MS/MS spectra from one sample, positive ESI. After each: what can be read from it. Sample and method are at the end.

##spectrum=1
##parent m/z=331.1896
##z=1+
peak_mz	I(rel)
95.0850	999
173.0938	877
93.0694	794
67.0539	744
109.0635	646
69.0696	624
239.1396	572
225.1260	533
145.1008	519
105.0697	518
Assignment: Ion formula C20H27O4+; adduct and structure open. Estimated probability 0.93. Eluted at 733 s.
Fragment ions: 145.1008 C11H13+; 105.0697 C8H9+; 95.0850 C7H11+; 93.0694 C7H9+; 69.0696 C5H9+; 67.0539 C5H7+

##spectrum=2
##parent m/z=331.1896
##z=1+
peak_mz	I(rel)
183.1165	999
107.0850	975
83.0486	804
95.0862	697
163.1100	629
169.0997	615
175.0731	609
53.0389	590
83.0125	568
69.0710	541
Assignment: Ion formula C20H27O4+; adduct and structure open. Estimated probability 0.98. Eluted at 737 s.
Fragment ions: 183.1165 C14H15+; 107.0850 C8H11+; 95.0862 C7H11+; 83.0486 C5H7O+; 83.0125 C4H3O2+; 53.0389 C4H5+

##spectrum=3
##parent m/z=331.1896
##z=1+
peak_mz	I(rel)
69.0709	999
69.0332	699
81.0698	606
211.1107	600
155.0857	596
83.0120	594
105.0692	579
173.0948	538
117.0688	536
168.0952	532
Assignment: Ion formula C20H27O4+; adduct and structure open. Estimated probability 0.93. Eluted at 745 s.
Fragment ions: 155.0857 C12H11+; 105.0692 C8H9+; 83.0120 C4H3O2+; 81.0698 C6H9+; 69.0709 C5H9+; 69.0332 C4H5O+

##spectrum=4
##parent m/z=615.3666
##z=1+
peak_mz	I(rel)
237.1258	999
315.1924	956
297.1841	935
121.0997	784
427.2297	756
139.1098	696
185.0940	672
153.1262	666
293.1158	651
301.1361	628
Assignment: No confident match or formula. Eluted at 746 s.

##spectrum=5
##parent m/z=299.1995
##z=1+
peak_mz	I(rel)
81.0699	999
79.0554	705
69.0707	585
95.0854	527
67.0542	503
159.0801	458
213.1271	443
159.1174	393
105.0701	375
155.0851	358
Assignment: Ion formula C20H27O2+; adduct and structure open. Estimated probability 0.93. Eluted at 748 s.
Fragment ions: 213.1271 C15H17O+; 159.1174 C12H15+; 159.0801 C11H11O+; 155.0851 C12H11+; 105.0701 C8H9+; 95.0854 C7H11+; 81.0699 C6H9+; 69.0707 C5H9+; 67.0542 C5H7+

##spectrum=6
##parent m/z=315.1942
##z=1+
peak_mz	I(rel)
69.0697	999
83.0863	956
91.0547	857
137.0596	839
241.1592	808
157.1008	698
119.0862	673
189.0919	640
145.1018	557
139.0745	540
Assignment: Ion formula C20H27O3+; adduct and structure open. Estimated probability 0.96. Eluted at 748 s.
Fragment ions: 241.1592 C17H21O+; 189.0919 C12H13O2+; 157.1008 C12H13+; 145.1018 C11H13+; 139.0745 C8H11O2+; 137.0596 C8H9O2+; 119.0862 C9H11+; 91.0547 C7H7+; 83.0863 C6H11+; 69.0697 C5H9+

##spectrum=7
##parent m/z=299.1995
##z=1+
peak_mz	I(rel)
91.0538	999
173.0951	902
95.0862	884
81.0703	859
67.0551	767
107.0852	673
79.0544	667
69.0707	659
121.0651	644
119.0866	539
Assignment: Ion formula C20H27O2+; adduct and structure open. Estimated probability 1.00. Eluted at 749 s.
Candidates for C20H26O2 [M+H]+, with the chance of each: Norethynodrel, C#CC1(O)CCC2C3CCC4=C(CCC(=O)C4)C3CCC21C: 14%; none of these: 86%
Fragment ions: 121.0651 C8H9O+; 107.0852 C8H11+; 95.0862 C7H11+; 91.0538 C7H7+; 81.0703 C6H9+; 79.0544 C6H7+; 69.0707 C5H9+; 67.0551 C5H7+

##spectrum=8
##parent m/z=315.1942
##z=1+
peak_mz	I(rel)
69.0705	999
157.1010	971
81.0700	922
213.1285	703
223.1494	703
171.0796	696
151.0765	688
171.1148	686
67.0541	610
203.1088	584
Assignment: Ion formula C20H27O3+; adduct and structure open. Estimated probability 0.99. Eluted at 749 s.
Fragment ions: 171.0796 C12H11O+; 157.1010 C12H13+; 81.0700 C6H9+; 69.0705 C5H9+; 67.0541 C5H7+

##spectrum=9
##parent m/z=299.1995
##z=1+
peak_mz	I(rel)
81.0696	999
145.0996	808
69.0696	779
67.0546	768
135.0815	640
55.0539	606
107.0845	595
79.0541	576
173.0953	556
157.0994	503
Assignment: Ion formula C20H27O2+; adduct and structure open. Estimated probability 0.99. Eluted at 751 s.
Fragment ions: 173.0953 C12H13O+; 135.0815 C9H11O+; 81.0696 C6H9+; 79.0541 C6H7+; 69.0696 C5H9+; 67.0546 C5H7+; 55.0539 C4H7+

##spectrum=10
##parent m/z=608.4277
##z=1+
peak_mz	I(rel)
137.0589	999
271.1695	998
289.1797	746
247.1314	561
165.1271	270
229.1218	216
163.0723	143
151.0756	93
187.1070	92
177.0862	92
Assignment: Unassigned. Eluted at 751 s.

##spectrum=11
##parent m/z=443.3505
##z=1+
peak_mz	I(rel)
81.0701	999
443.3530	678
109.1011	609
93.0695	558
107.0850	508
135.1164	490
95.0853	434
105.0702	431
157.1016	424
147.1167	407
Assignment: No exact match. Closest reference: cholestan-6-oxo-3,5-diol (LMST01010126), CC(C)CCCC(C)C1CCC2C3CC(=O)C4(O)CC(O)CCC4(C)C3CCC12C ([M+H-H2O]+ 401.3414), shifted by +42.0106 (+C2H2O). (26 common, 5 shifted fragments) Ion formula C29H47O3+. The scaffold is a hypothesis. Eluted at 752 s.
Fragment ions: 443.3530 C29H47O3+ precursor; 157.1016 C12H13+; 147.1167 C11H15+; 135.1164 C10H15+; 109.1011 C8H13+; 107.0850 C8H11+; 105.0702 C8H9+; 95.0853 C7H11+; 93.0695 C7H9+; 81.0701 C6H9+

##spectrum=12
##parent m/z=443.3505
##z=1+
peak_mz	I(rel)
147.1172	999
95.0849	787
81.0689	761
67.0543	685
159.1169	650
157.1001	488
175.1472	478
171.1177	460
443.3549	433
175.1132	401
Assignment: Ion formula C29H47O3+; adduct and structure open. Likely class: Steroids and steroid derivatives. Estimated probability 0.98. Eluted at 755 s.
Fragment ions: 443.3549 C29H47O3+ precursor; 171.1177 C13H15+; 159.1169 C12H15+; 147.1172 C11H15+; 95.0849 C7H11+; 67.0543 C5H7+

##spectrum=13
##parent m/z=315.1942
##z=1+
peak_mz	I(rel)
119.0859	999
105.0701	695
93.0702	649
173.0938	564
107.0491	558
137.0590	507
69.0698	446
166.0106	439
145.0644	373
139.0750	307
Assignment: Ion formula C20H27O3+; adduct and structure open. Estimated probability 0.99. Eluted at 756 s.
Fragment ions: 145.0644 C10H9O+; 139.0750 C8H11O2+; 137.0590 C8H9O2+; 119.0859 C9H11+; 107.0491 C7H7O+; 105.0701 C8H9+; 93.0702 C7H9+; 69.0698 C5H9+

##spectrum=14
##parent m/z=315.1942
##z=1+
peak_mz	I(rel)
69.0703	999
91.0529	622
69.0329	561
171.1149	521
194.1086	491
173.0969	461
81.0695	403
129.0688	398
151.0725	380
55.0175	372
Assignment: Ion formula C20H27O3+; adduct and structure open. Estimated probability 0.97. Eluted at 757 s.
Fragment ions: 194.1086 C15H14+•; 173.0969 C12H13O+; 81.0695 C6H9+; 69.0703 C5H9+; 69.0329 C4H5O+; 55.0175 C3H3O+

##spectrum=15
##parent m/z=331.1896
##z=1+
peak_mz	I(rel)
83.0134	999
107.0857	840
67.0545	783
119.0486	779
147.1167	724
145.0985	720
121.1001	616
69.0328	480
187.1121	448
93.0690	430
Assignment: Ion formula C20H27O4+; adduct and structure open. Estimated probability 0.98. Eluted at 759 s.
Fragment ions: 187.1121 C13H15O+; 147.1167 C11H15+; 119.0486 C8H7O+; 107.0857 C8H11+; 93.0690 C7H9+; 83.0134 C4H3O2+; 69.0328 C4H5O+; 67.0545 C5H7+

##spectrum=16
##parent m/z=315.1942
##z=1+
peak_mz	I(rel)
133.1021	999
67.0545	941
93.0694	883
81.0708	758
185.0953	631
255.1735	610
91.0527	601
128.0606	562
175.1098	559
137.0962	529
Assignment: Ion formula C20H27O3+; adduct and structure open. Estimated probability 0.99. Eluted at 763 s.
Candidates for C20H26O3 [M+H]+, with the chance of each: 4-Oxoretinoic acid, CC(C=CC1=C(C)C(=O)CCC1(C)C)=CC=CC(C)=CC(=O)O: 6%; 6-OxiraneBoldenone(MixtureofDiastereomers), CC12C=CC(=O)C=C1C1(CO1)CC1C2CCC2(C)C(O)CCC12: 5%; none of these: 89%
Fragment ions: 255.1735 C18H23O+; 185.0953 C13H13O+; 137.0962 C9H13O+; 133.1021 C10H13+; 93.0694 C7H9+; 81.0708 C6H9+; 67.0545 C5H7+

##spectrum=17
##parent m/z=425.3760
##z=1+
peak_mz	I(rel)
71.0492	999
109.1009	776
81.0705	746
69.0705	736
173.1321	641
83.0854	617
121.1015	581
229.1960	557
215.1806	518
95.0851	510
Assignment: Ion formula C30H49O+; adduct and structure open. Likely class: Steroids and steroid derivatives. Estimated probability 0.99. Eluted at 764 s.
Fragment ions: 229.1960 C17H25+; 173.1321 C13H17+; 121.1015 C9H13+; 109.1009 C8H13+; 95.0851 C7H11+; 83.0854 C6H11+; 81.0705 C6H9+; 71.0492 C4H7O+; 69.0705 C5H9+

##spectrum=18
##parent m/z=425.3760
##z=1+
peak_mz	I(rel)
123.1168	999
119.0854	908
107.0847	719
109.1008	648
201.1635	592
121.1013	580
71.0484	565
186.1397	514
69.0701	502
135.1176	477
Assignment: Ion formula C30H49O+; adduct and structure open. Estimated probability 0.99. Eluted at 767 s.
Fragment ions: 201.1635 C15H21+; 186.1397 C14H18+•; 135.1176 C10H15+; 123.1168 C9H15+; 121.1013 C9H13+; 119.0854 C9H11+; 109.1008 C8H13+; 107.0847 C8H11+; 71.0484 C4H7O+; 69.0701 C5H9+

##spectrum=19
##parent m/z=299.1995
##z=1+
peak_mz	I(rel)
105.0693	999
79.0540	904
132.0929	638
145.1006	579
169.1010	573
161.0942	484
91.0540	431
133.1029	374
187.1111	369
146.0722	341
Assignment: Ion formula C20H27O2+; adduct and structure open. Estimated probability 0.98. Eluted at 769 s.
Fragment ions: 187.1111 C13H15O+; 169.1010 C13H13+; 146.0722 C10H10O+•; 145.1006 C11H13+; 132.0929 C10H12+•; 105.0693 C8H9+; 91.0540 C7H7+; 79.0540 C6H7+

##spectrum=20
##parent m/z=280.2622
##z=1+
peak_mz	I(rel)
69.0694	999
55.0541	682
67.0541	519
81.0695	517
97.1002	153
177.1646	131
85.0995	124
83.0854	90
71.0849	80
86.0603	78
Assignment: Ion formula C18H34NO+; adduct and structure open. Estimated probability 1.00. Eluted at 771 s.
Fragment ions: 177.1646 C13H21+; 86.0603 C4H8NO+; 83.0854 C6H11+; 81.0695 C6H9+; 71.0849 C5H11+; 69.0694 C5H9+; 67.0541 C5H7+; 55.0541 C4H7+

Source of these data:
Sample origin: Sandwithia guyanensis
MS platform: 6520 Quadrupole Time-of-Flight LC/MS
Preparation in this study: Bark extract fractionated chromatographically; fractions analysed by LC-MS/MS in positive mode on an Agilent 6520 QTOF.
Fraction: F9
Material: bark
Title: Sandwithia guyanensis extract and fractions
